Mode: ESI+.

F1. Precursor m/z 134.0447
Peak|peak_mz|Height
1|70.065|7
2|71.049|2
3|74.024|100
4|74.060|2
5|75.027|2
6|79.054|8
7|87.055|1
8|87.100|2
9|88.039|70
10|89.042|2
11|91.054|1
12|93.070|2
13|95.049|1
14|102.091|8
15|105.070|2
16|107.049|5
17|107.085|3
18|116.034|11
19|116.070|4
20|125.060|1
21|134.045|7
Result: Fragments: 116.034 C4H6NO3+, 88.039 C3H6NO2+, 74.024 C2H4NO2+. Aspartic acid, NC(CC(=O)O)C(=O)O; C4H7NO4, [M+H]+. No standard was run. Likely class: Carboxylic acids and derivatives. RT = 0.2 min.
Structure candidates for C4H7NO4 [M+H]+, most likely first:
  Aspartic acid, NC(CC(=O)O)C(=O)O 0.94
  none of these 0.06

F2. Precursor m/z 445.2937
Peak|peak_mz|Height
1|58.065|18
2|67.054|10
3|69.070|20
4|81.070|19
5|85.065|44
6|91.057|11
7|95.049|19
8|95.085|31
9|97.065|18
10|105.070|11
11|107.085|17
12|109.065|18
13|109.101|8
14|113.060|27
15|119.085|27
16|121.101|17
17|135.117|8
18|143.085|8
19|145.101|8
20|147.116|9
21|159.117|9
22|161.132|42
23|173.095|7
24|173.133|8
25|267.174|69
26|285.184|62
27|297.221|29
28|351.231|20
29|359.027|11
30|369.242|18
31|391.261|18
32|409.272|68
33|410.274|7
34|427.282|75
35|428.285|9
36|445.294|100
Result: Fragments: 427.282 C27H39O4+, 409.272 C27H37O3+, 267.174 C19H23O+. Composition C27H41O5+; not identified further. RT = 0.2 min

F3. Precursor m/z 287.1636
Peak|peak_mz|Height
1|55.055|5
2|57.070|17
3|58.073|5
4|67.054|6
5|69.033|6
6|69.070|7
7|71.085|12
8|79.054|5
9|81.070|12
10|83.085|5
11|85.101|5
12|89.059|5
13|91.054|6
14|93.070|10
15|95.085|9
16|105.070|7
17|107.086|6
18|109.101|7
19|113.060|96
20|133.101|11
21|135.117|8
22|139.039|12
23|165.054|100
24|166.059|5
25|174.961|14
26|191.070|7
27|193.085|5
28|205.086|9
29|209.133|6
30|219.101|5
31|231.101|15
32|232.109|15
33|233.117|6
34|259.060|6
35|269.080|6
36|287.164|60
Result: Composition C18H23O3+; not identified further. RT = 0.2 min.
Structure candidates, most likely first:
  COc1cc(C2C(C)C=CC3CC=CCC32)oc(=O)c1C as [M+H]+ (in silico) 0.07
  prosolanapyrone II, CC=CC=CCCCCC=Cc1cc(OC)c(CO)c(=O)o1 as [M+H-H2O]+ 0.05
  none of these 0.88

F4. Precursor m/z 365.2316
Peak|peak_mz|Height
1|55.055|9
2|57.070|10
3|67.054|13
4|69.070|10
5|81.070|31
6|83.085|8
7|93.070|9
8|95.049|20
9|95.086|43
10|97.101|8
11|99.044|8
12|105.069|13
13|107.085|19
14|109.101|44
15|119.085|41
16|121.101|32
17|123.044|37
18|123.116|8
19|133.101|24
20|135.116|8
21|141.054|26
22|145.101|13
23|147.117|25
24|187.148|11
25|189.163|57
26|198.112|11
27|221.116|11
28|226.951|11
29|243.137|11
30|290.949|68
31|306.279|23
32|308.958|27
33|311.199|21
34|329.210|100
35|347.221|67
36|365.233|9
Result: Peaks explained: 347.221 C21H31O4+, 329.210 C21H29O3+, 189.163 C14H21+, 119.085 C9H11+, 109.101 C8H13+, 95.086 C7H11+. C21H33O5+; most likely C21H32O5 as [M+H]+. No structure assigned. RT = 0.2 min

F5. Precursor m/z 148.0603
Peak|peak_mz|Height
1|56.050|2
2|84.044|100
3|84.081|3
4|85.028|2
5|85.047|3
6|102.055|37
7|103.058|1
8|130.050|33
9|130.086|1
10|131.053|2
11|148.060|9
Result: Losses: H2O (water) to 130.050, CH2O2 (formic acid (or H2O + CO)) to 102.055. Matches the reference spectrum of glutamic acid. Formula C5H9NO4, ion [M+H]+, structure NC(CCC(=O)O)C(=O)O. Compound class: Organic acids and derivatives > Carboxylic acids and derivatives. RT = 0.3 min

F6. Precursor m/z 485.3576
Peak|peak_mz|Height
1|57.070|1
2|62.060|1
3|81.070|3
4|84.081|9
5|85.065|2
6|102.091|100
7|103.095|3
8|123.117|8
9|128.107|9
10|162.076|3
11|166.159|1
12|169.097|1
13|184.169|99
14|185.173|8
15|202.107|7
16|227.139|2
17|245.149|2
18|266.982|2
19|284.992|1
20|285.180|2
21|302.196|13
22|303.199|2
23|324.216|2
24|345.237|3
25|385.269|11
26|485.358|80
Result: C26H49N2O6+; most likely C26H48N2O6 as [M+H]+. No structure assigned. Likely class: Piperidines. RT = 0.3 min.
Structure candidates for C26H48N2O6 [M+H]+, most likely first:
  CC1(C)CC(OC(=O)CCC(=O)OC2CC(C)(C)N(CCO)C(C)(C)C2)CC(C)(C)N1CCO 0.49
  CCON1C(C)(C)CC(OC(=O)CCC(=O)OC2CC(C)(C)N(OCC)C(C)(C)C2)CC1(C)C 0.05
  none of these 0.46

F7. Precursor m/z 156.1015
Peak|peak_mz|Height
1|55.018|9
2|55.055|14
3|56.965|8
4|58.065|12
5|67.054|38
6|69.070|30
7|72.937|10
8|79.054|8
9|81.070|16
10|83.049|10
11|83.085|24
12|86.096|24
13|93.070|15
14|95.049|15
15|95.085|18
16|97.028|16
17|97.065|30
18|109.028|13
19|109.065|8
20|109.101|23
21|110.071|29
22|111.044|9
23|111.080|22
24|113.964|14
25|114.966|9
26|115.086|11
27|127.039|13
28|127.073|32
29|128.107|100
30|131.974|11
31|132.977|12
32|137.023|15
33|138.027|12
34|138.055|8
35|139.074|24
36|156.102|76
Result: Composition C8H14NO2+; not identified further. RT = 0.3 min.
Structure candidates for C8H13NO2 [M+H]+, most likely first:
  Bemegride, CCC1(C)CC(=O)NC(=O)C1 0.23
  none of these 0.77

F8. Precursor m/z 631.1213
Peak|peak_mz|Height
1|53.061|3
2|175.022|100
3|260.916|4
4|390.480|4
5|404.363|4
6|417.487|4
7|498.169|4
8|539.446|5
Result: No confident match or formula. RT = 0.4 min

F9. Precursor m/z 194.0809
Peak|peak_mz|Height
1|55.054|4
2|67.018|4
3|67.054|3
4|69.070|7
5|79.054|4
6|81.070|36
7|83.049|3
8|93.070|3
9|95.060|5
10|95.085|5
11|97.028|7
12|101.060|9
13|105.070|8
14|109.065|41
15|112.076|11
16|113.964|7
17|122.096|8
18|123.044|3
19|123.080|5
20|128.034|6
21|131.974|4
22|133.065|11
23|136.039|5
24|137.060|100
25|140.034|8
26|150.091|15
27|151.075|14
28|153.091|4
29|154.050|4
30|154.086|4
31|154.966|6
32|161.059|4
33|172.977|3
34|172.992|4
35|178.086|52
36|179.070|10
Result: Peaks explained: 150.091 C9H12NO+, 137.060 C8H9O2+, 109.065 C7H9O+, 81.070 C6H9+. Composition C10H12NO3+; not identified further. RT = 0.3 min

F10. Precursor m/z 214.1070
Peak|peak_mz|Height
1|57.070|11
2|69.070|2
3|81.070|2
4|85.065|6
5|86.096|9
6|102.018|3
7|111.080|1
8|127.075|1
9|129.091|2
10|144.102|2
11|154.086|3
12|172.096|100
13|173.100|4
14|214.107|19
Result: Composition C10H16NO4+; not identified further. RT = 0.2 min

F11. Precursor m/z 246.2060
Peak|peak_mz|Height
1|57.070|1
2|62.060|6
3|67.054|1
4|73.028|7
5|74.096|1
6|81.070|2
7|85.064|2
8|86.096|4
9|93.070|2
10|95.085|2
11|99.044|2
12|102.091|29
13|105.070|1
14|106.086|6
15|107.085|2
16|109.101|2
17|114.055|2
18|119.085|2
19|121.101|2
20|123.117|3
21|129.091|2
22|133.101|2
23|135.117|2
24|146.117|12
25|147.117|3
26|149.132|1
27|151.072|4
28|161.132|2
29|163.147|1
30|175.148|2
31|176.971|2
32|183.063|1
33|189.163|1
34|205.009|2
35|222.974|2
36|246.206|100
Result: Composition C13H28NO3+; not identified further. RT = 0.4 min

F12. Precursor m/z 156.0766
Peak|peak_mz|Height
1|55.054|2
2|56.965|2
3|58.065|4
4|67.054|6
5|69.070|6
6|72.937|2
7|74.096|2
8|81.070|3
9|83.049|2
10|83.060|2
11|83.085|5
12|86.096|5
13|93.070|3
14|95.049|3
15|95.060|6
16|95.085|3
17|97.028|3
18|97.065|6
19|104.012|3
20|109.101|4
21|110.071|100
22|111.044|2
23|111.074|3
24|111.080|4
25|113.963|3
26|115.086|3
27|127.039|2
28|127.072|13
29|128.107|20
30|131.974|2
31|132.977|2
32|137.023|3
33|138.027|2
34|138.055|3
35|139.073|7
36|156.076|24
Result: C6H10N3O2+; most likely C6H9N3O2 as [M+H]+. No structure assigned. RT = 0.3 min.
Structure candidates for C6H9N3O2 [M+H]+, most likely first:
  histidine, NC(Cc1c[nH]cn1)C(=O)O 0.48
  none of these 0.52

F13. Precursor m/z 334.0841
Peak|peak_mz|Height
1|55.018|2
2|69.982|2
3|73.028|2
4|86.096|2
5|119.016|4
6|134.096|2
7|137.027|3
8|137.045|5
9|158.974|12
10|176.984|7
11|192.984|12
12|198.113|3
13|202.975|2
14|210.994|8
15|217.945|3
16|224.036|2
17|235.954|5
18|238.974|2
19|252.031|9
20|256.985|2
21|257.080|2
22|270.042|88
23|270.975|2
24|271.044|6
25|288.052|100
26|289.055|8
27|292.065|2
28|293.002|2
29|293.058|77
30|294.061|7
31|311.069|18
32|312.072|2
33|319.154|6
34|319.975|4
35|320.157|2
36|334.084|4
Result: No annotation. RT = 0.4 min

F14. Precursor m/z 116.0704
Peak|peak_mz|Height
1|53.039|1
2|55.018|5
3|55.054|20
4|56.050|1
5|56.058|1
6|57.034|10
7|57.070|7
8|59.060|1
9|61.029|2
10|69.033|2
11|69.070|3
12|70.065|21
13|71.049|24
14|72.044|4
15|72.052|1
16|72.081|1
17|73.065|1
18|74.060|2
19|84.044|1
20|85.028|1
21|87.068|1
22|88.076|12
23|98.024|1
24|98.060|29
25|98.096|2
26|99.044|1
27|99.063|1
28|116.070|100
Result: Main product ions: 98.060 C5H8NO+, 71.049 C4H7O+. Composition C5H10NO2+; not identified further. RT = 0.4 min

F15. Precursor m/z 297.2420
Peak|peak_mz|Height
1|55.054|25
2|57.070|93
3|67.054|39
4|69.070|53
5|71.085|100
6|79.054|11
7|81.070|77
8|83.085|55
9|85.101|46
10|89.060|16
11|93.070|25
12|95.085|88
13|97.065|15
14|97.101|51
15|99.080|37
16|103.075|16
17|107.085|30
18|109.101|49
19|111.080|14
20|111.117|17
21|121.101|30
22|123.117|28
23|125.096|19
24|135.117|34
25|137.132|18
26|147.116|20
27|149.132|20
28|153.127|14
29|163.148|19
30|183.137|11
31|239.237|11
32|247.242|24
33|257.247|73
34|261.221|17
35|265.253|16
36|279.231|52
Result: Fragments: 95.085 C7H11+, 71.085 C5H11+, 57.070 C4H9+. Composition C18H33O3+; not identified further. Possibly formed in the source. RT = 0.2 min

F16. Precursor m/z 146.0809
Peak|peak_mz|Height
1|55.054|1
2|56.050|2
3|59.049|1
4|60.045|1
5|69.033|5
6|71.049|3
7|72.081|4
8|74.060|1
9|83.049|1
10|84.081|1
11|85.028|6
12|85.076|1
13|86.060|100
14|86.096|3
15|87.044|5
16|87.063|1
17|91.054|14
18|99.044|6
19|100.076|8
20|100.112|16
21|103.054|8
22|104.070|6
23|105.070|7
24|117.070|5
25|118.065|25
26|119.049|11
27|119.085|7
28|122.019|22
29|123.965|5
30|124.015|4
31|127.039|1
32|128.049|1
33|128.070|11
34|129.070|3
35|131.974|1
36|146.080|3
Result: Peaks explained: 128.070 C6H10NO2+, 86.060 C4H8NO+. C6H12NO3+; most likely C6H11NO3 as [M+H]+. No structure assigned. RT = 0.4 min.
Structure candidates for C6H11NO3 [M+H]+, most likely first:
  4-acetamidobutanoate, CC(=O)NCCCC(=O)O 0.28
  none of these 0.72

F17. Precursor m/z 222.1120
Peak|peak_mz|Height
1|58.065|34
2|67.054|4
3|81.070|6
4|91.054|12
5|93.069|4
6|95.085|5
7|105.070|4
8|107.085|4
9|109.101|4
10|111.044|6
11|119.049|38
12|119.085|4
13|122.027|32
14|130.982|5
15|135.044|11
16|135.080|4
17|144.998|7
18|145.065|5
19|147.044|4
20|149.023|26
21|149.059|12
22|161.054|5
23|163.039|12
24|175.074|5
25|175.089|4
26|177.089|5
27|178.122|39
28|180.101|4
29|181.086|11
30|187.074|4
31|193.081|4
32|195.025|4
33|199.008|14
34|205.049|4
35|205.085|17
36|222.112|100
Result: Composition C12H16NO3+; not identified further. RT = 0.4 min

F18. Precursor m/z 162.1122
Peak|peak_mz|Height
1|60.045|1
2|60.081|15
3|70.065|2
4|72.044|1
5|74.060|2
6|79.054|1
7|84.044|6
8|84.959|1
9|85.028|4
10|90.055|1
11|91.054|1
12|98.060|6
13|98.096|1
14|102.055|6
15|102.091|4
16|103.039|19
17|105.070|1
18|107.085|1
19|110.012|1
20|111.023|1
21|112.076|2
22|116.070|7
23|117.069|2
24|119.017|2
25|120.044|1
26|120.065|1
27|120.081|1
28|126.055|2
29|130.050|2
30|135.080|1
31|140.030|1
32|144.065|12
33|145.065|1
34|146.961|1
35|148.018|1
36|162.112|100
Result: Assigned ions: 116.070 C5H10NO2+, 103.039 C4H7O3+, 98.060 C5H8NO+, 60.081 C3H10N+. Composition C7H16NO3+; not identified further. RT = 0.3 min

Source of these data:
Organism or sample type: Alternaria
Instrument: Q Exactive
Run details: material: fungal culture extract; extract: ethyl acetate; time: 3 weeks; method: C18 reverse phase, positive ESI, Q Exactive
Study: Chemical and Genetic Fungal Diversity
Keywords: LCMS, ALTERNARIA
